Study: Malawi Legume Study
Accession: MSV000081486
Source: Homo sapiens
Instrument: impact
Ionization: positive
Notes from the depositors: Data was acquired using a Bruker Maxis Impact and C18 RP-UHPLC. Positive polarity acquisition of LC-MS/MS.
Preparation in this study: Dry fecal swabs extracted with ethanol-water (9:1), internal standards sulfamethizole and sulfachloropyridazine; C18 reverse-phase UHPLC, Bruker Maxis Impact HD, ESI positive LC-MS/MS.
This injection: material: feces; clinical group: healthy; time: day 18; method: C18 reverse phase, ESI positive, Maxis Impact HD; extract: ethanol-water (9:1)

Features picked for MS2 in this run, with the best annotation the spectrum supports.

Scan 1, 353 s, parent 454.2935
155.0103 27
216.0626 62 C5H15NO6P+
282.2785 77 C18H36NO+
283.2863 31
313.2746 999 C19H37O3+
314.2780 214
315.2823 33
393.2415 90 C19H38O6P+
394.2434 24
436.2838 181 C21H43NO6P+
437.2815 30
454.2929 573 precursor
-> Lipid: LPE 16:0 (C21H44NO7P, [M+H]+).

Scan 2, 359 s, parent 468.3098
85.0272 475 C4H5O2+
129.0707 290 C10H9+
201.1727 266
290.1707 338
313.2734 717 C19H37O3+
314.2741 427
314.6858 346
327.2931 999 C20H39O3+
328.2891 379
406.2156 290
427.9804 282
429.0123 330
429.2435 282
429.3364 274
439.2984 330
450.3109 387
466.2494 274
468.3060 798 precursor
-> [M+H]+ of LPE 17:0, C22H46NO7P (rule-based lipid annotation). Branching and the place of the chain on the backbone are not determined.

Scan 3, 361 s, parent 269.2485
79.0540 192 C6H7+
81.0685 224 C6H9+
83.0838 458
85.1016 389 C6H13+
95.0849 197 C7H11+
97.1018 376 C7H13+
111.1184 208 C8H15+
123.1179 168 C9H15+
135.1189 519
149.1322 426
153.1273 221 C10H17O+
167.1454 272
171.1419 296
181.1612 272
195.1748 298 C13H23O+
233.2253 743 C17H29+
251.2361 999 C17H31O+
252.2468 258
-> The ion is C17H33O2+.

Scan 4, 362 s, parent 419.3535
107.0833 152
109.0975 166
121.1047 169
127.1119 228 C8H15O+
135.1197 162
159.1177 180 C12H15+
175.1488 204 C13H19+
189.1675 297
227.1843 162
255.2131 235
271.2046 152
299.2358 349
365.3087 366 C23H41O3+
366.3252 166
383.3306 978 C27H43O+
384.3405 401
399.3305 280
401.3457 999 C27H45O2+
-> The ion is C27H47O3+.
Possible structures (probability): 20,22-dihydroxycholesterol, CC(C)CCC(O)C(C)(O)C1CCC2C3CC=C4CC(O)CCC4(C)C3CCC21C as [M+H]+ (25%) | 24,26-dihydroxycholesterol, CC(CO)C(O)CCC(C)C1CCC2C3CC=C4CC(O)CCC4(C)C3CCC12C as [M+H]+ (15%) | 24S,25-dihydroxycholesterol, CC(CCC(O)C(C)(C)O)C1CCC2C3CC=C4CC(O)CCC4(C)C3CCC12C as [M+H]+ (12%) | 5beta-cholestane-3alpha,7alpha,12alpha,26-tetrol, CC(CO)CCCC(C)C1CCC2C3C(O)CC4CC(O)CCC4(C)C3CC(O)C12C as [M+H-H2O]+ (8%) | something else (40%)

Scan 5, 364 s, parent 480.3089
81.0715 33
83.0829 31
142.0265 48 C2H9NO4P+
154.1214 32
155.0109 79 C3H8O5P+
216.0703 67
308.2946 203 C20H38NO+
309.2990 55
327.2992 29
337.2748 33
338.2774 40
339.2898 999 C21H39O3+
340.2945 333
341.3009 75
419.2519 119 C21H40O6P+
462.3014 210 C23H45NO6P+
463.2999 71
480.3087 750 precursor
-> Fragments are those of a lysophosphatidylethanolamine. Mass fits LPE 18:1, C23H46NO7P, as [M+H]+. The chain is known only by its carbons and double bonds.

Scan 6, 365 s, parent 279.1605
82.0722 85
95.0851 55 C7H11+
98.9771 51
136.9317 53
149.0236 999 C8H5O3+
149.1359 69
150.0250 53
154.9406 77
167.0354 189 C8H7O4+
176.9889 55
223.1074 53
228.9380 55
247.1504 73
255.1665 59
261.2231 63
263.2315 100
269.1437 73
275.1609 114
-> C16H23O4+; most likely C16H22O4 as [M+H]+. No structure assigned.
Possible structures for C16H22O4 [M+H]+ (probability): Diisobutyl phthalate, CC(C)COC(=O)c1ccccc1C(=O)OCC(C)C (7%) | Dibutyl phthalate, CCCCOC(=O)c1ccccc1C(=O)OCCCC (4%) | something else (89%)

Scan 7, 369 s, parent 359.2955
81.0683 55 C6H9+
95.0848 83 C7H11+
107.0865 58 C8H11+
109.1014 120 C8H13+
121.1021 97 C9H13+
135.1167 209 C10H15+
149.1337 138 C11H17+
163.1495 146 C12H19+
177.1646 98 C13H21+
181.1225 67 C11H17O2+
195.1385 148 C12H19O2+
209.1527 47 C13H21O2+
223.1729 60
249.1860 157 C16H25O2+
263.2007 91 C17H27O2+
323.2749 55 C24H35+
341.2852 129 C24H37O+
359.2954 999 precursor
-> The ion is C24H39O2+.

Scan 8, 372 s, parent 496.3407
104.1052 297
124.0402 67 C6H6NO2+
184.0321 57
184.0742 731
185.0785 85
207.1507 55
248.9224 77
313.2714 87 C19H37O3+
337.2061 55
415.2889 59
433.2654 52
451.2742 183
475.3056 55
478.3254 75 C24H49NO6P+
494.2570 60
494.3326 55
494.3758 62
496.3447 999 precursor
-> The ion is C24H51NO7P+.

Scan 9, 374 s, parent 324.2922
97.1005 110 C7H13+
108.0881 116
117.0820 86
165.0940 96
214.0903 123
247.2445 90 C18H31+
264.2277 93
264.2696 999 C18H34N+
265.2710 166
279.2463 103
288.0641 100
294.2534 93
294.2962 96
299.1832 139
301.1792 90
305.2438 96
306.2810 591 C20H36NO+
307.2730 86
-> The ion is C20H38NO2+.

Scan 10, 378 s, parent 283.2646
83.0848 351 C6H11+
85.1008 549 C6H13+
97.0645 208 C6H9O+
97.1018 386 C7H13+
121.1010 325 C9H13+
125.0959 352 C8H13O+
129.0894 242
135.1166 504 C10H15+
139.1119 321 C9H15O+
149.1330 489 C11H17+
153.1278 517 C10H17O+
167.1443 245 C11H19O+
177.1627 326
181.1585 359 C12H21O+
247.2439 999 C18H31+
265.2536 827 C18H33O+
266.2564 273
283.2665 226 precursor
-> The ion is C18H35O2+.

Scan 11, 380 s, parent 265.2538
81.0693 93 C6H9+
83.0851 123 C6H11+
93.0700 62 C7H9+
95.0852 123 C7H11+
97.1010 57 C7H13+
107.0858 53 C8H11+
109.1011 104 C8H13+
111.1182 72 C8H15+
121.1016 105 C9H13+
123.1178 87 C9H15+
135.1160 95 C10H15+
137.1335 63 C10H17+
149.1341 73 C11H17+
163.1486 70 C12H19+
177.1638 47 C13H21+
247.2439 371 C18H31+
248.2465 54
265.2540 999 precursor
-> The ion is C18H33O+. Likely class: Fatty Acyls.

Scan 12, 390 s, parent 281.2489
79.0522 210
81.0699 368 C6H9+
83.0839 491 C6H11+
95.0839 617
97.1007 538 C7H13+
107.0863 286 C8H11+
109.0998 252 C8H13+
111.1166 326 C8H15+
123.1160 626 C9H15+
141.1273 999 C9H17O+
151.1496 200 C11H19+
163.1476 207 C12H19+
235.2366 220
245.2265 279 C18H29+
253.2506 318 C17H33O+
254.2604 190
263.2373 308 C18H31O+
281.2487 400 precursor
-> The ion is C18H33O2+.

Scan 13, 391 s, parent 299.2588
81.0691 64 C6H9+
83.0855 108 C6H11+
95.0842 70 C7H11+
97.1013 133 C7H13+
109.1013 72 C8H13+
111.1154 58 C8H15+
123.1171 129 C9H15+
141.1283 330 C9H17O+
142.1315 75
163.1504 52
179.1808 46 C13H23+
199.1729 51
245.2278 154 C18H29+
253.2548 205 C17H33O+
263.2371 182 C18H31O+
281.2492 165 C18H33O2+
282.2542 44
299.2594 999 precursor
-> The ion is C18H35O3+.

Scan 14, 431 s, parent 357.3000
81.0698 129 C6H9+
83.0855 100 C6H11+
121.0992 86
135.1179 151 C10H15+
149.1347 106
151.1524 66
213.1861 63 C13H25O2+
229.0863 60
247.0824 66
247.2426 432 C18H31+
265.2536 999 C18H33O+
266.2595 151
283.2644 98 C18H35O2+
339.2909 588 C21H39O3+
340.2911 165
355.2194 93
355.2724 92
357.3040 109 precursor
-> Tentative: MG 18:1 (C21H40O4, [M+H]+). The chain is known only by its carbons and double bonds.

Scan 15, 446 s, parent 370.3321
86.0959 658 C5H12N+
95.0864 118 C7H11+
118.0848 85 C5H12NO2+
119.0823 82
132.1014 999 C6H14NO2+
133.0954 129
140.1529 100
144.1075 100
147.1170 147 C11H15+
152.0738 94
153.0961 85
159.1226 79
167.1793 73 C12H23+
205.2011 91
274.7155 85
301.2131 173
353.2727 112
363.7318 85
-> The ion is C22H44NO3+.

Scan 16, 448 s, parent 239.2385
81.0685 440 C6H9+
83.0843 255 C6H11+
84.0885 78
85.0666 59 C5H9O+
85.1000 999 C6H13+
86.1071 48
95.0849 944 C7H11+
97.0990 325
99.1151 107
109.1008 561 C8H13+
113.1325 85 C8H17+
123.1177 218 C9H15+
124.1197 68
137.1335 113 C10H17+
151.1476 150 C11H19+
163.1024 66
179.1800 90 C13H23+
239.2376 348 precursor
-> The ion is C16H31O+.

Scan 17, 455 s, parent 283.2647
81.0692 290 C6H9+
83.0847 339 C6H11+
85.1001 440 C6H13+
97.0655 233 C6H9O+
97.1017 463 C7H13+
121.1005 290 C9H13+
125.0967 279 C8H13O+
135.1147 342
139.1120 361 C9H15O+
149.1329 392 C11H17+
153.1276 280 C10H17O+
167.1435 287 C11H19O+
177.1628 268
195.1745 329 C13H23O+
247.2430 710 C18H31+
265.2557 999 C18H33O+
266.2583 219
283.2648 261 precursor
-> The ion is C18H35O2+. Likely class: Fatty Acyls.

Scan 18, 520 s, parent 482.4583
200.2018 29
224.2420 35
228.2347 26
236.2387 328 C16H30N+
237.2402 52
252.2701 58 C17H34N+
254.2521 53
255.2557 24
264.2701 999 C18H34N+
265.2733 150
282.2816 113 C18H36NO+
283.2818 34
434.4361 40
446.4381 95 C30H56NO+
447.4344 33
464.4463 919 C30H58NO2+
465.4497 247
466.4471 42
-> [M+H]+ of Cer 30:1;O2, C30H59NO3 (rule-based lipid annotation).

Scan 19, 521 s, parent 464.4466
81.0707 38
158.9624 42
224.2359 50 C15H30N+
226.9521 59
236.2381 274 C16H30N+
237.2386 57
252.2704 122 C17H34N+
253.2681 43
254.2509 98 C16H32NO+
264.2710 999 C18H34N+
265.2726 229
282.2813 125 C18H36NO+
434.4186 56
434.4458 44
443.3091 57
446.4351 112 C30H56NO+
462.3589 74
464.4476 998 precursor
-> The ion is C30H58NO2+.

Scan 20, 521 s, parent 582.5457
80.9477 33
252.2675 112 C17H34N+
264.2697 999 C18H34N+
265.2737 185
282.2514 23
282.2811 180 C18H36NO+
283.2800 27
516.5225 23
528.5169 45 C36H66NO+
546.5253 70 C36H68NO2+
547.5311 52
561.5081 21
562.5297 22
564.4471 45
564.5353 755 C36H70NO3+
565.5386 286
566.5479 94
579.6640 24
-> C36H72NO4+; most likely C36H71NO4 as [M+H]+. No structure assigned.

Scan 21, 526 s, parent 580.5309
244.1710 63 C16H22NO+
252.2709 259 C17H34N+
264.2694 999 C18H34N+
265.2733 212
280.2730 55
282.2744 80
298.2718 69 C18H36NO2+
302.2182 58
505.3726 64
532.5140 63 C35H66NO2+
544.5157 86
545.5103 64
562.5158 674 C36H68NO3+
563.5218 323
564.5281 125
578.3853 56
578.5095 53
578.6594 59
-> C36H70NO4+; most likely C36H69NO4 as [M+H]+. No structure assigned.

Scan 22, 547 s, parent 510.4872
236.2384 235 C16H30N+
237.2514 54
250.2534 314 C17H32N+
251.2528 62
252.2716 188 C17H34N+
254.2472 54 C16H32NO+
264.2690 999 C18H34N+
264.3155 82
265.2738 216
278.2884 151
282.2828 392
283.2856 88
369.3423 53
381.3485 67
474.4704 107 C32H60NO+
475.4791 53
492.4756 820 C32H62NO2+
493.4846 425
-> Lipid: Cer 32:1;O2 (C32H63NO3, [M+H]+).

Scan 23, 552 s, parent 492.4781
79.0582 28
90.9773 33
158.9674 44
187.0388 45
236.2407 249
252.2690 127 C17H34N+
254.2537 30
257.2706 23
264.2689 999 C18H34N+
265.2705 128
282.2807 139 C18H36NO+
283.2852 33
284.2856 23
450.1231 25
454.3387 24
474.4694 64 C32H60NO+
489.4351 36
492.4785 492 precursor
-> The ion is C32H62NO2+.

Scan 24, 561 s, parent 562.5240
158.9640 173
226.9541 97
252.2704 141 C17H34N+
262.2506 255 C18H32N+
263.2568 111
264.2695 999 C18H34N+
265.2759 231
282.2774 662 C18H36NO+
298.2781 132
310.2860 117
327.3391 161
544.5092 685 C36H66NO2+
545.5227 378
559.3303 141
559.3917 146
559.5110 196
560.3834 126
560.4691 123
-> Head-group and chain ions give ceramide: Cer 18:1;O2/18:2, C36H67NO3, [M+H]+. Double-bond positions are not determined.

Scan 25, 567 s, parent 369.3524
83.0845 82 C6H11+
95.0848 76 C7H11+
107.0839 80
109.0986 88
121.0996 65 C9H13+
123.1173 76 C9H15+
135.1153 126 C10H15+
147.1180 186 C11H15+
161.1314 213 C12H17+
163.1498 56 C12H19+
165.1461 60
175.1490 95 C13H19+
189.1600 105
201.1660 88 C15H21+
215.1808 58 C16H23+
243.2095 84 C18H27+
273.2603 64 C20H33+
369.3518 999 precursor
-> The ion is C27H45+. Likely class: Steroids and steroid derivatives. May be an in-source fragment.

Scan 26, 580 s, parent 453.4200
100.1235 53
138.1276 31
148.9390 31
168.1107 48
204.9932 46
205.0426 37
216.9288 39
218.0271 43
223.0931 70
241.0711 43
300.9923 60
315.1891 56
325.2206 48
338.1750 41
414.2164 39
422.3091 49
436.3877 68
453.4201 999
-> Not annotated.

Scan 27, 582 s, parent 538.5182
87.0441 53 C4H7O2+
236.2391 89 C16H30N+
237.2340 47
252.2713 81 C17H34N+
264.2674 999 C18H34N+
265.2281 50
265.2751 195
268.3043 50
282.2331 41
282.2781 311 C18H36NO+
292.2968 56
299.3103 52
502.4950 73 C34H64NO+
503.4926 52
520.5101 814 C34H66NO2+
520.9535 43
521.5093 308
535.4252 44
-> Cer 18:1;O2/16:0, C34H67NO3, [M+H]+; ceramide by its class-specific fragments. Double-bond positions are not determined.

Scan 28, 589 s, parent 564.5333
90.9750 226
158.9665 261
226.9525 652
262.2548 475 C18H32N+
264.2684 973 C18H34N+
265.2733 284
280.2693 139
282.2823 292 C18H36NO+
362.9329 125
430.9064 197
515.3224 180
529.5218 98
546.5231 872 C36H68NO2+
547.5328 440
561.3395 197
561.4944 142
562.5176 999
564.5276 122
-> Lipid: Cer 36:2;O2 (C36H69NO3, [M+H]+).

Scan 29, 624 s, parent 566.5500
90.9779 267
158.9645 209
226.9551 432
264.2695 999 C18H34N+
265.2729 324
282.2820 506 C18H36NO+
283.2615 125 C18H35O2+
292.3105 199
362.9196 277
430.9118 145
530.5281 142 C36H68NO+
548.4852 128
548.5427 962 C36H70NO2+
549.5441 577
550.5501 192
551.5334 118
563.5535 145
564.6132 243
-> Level 3: Cer 18:1;O2/18:0 | C36H71NO3 | [M+H]+.
